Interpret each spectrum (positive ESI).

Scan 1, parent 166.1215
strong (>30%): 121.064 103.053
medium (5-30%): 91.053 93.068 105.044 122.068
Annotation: Composition C10H16NO+; not identified further. (p = 1.00). Observed at 0.4 min.
Annotated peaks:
- 121.064 C8H9O+ (loss of C2H7N)
- 103.053 C8H7+ (loss of C2H9NO)
- 93.068 C7H9+ (loss of C3H7NO)
- 91.053 C7H7+ (loss of C3H9NO)

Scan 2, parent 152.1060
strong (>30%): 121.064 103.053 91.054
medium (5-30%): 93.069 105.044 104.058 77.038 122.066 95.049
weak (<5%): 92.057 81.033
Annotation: Neutral formula C9H13NO ([M+H]+); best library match N-Methyltyramine, SMILES CNCCc1ccc(O)cc1. Regioisomers cannot be ruled out by MS2. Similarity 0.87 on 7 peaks. Observed at 0.4 min.
Annotated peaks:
- 121.064 C8H9O+ (loss of CH5N)
- 103.053 C8H7+ (loss of CH7NO)
- 95.049 C6H7O+ (piece *c1ccc(O)cc1)
- 93.069 C7H9+ (loss of C2H5NO)
- 91.054 C7H7+ benzyl/tropylium
- 77.038 C6H5+ phenyl

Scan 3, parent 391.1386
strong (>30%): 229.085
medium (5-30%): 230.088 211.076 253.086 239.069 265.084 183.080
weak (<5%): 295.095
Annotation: C20H23O8+; most likely C20H22O8 as [M+H]+. No structure assigned. (p = 0.74). Observed at 3.7 min.
Annotated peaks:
- 295.095 C18H15O4+ (loss of C2H8O4)
- 265.084 C17H13O3+
- 239.069 C15H11O3+
- 229.085 C14H13O3+
- 211.076 C14H11O2+
- 183.080 C13H11O+

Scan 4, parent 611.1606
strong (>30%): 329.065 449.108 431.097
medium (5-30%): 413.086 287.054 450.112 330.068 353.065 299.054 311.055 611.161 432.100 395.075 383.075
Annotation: Level 2: C27H30O16 | [M+H]+ | Oc1cc(O)c2c(=O)cc(-c3ccc(O)c(O)c3)oc2c1C1OC(CO)C(O)C(O)C1OC1OC(CO)C(O)C(O)C1O Could also be Meloside L (O=c1cc(-c2ccc(O)c(O)c2)oc2cc(O)c(C3OC(CO)C(O)C(O)C3OC3OC(CO)C(O)C(O)C3O)c(O)c12). Observed at 3.5 min.
Annotated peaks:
- 611.161 C27H31O16+ (precursor)
- 449.108 C21H21O11+
- 431.097 C21H19O10+
- 413.086 C21H17O9+
- 383.075 C20H15O8+
- 353.065 C19H13O7+
- 329.065 C17H13O7+
- 311.055 C17H11O6+
- 299.054 C16H11O6+
- 287.054 C15H11O6+

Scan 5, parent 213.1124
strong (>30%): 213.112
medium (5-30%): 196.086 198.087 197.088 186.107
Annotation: C12H13N4+; most likely C12H12N4 as [M+H]+. No structure assigned. (p = 0.99). Observed at 3.0 min.
Annotated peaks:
- 213.112 C12H13N4+ (precursor)
- 198.087 C11H10N4+•
- 196.086 C12H10N3+ (loss of NH3)
Possible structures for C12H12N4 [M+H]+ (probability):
- Cc1cc2ncccc2c2nc(N)n(C)c12 46%
- not listed 54%

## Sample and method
Source given for the study: food metagenome
Acquired on: maXis
Run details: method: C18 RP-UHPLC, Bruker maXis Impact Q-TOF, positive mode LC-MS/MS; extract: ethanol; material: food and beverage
Study: Global Foodomics dataset 3500
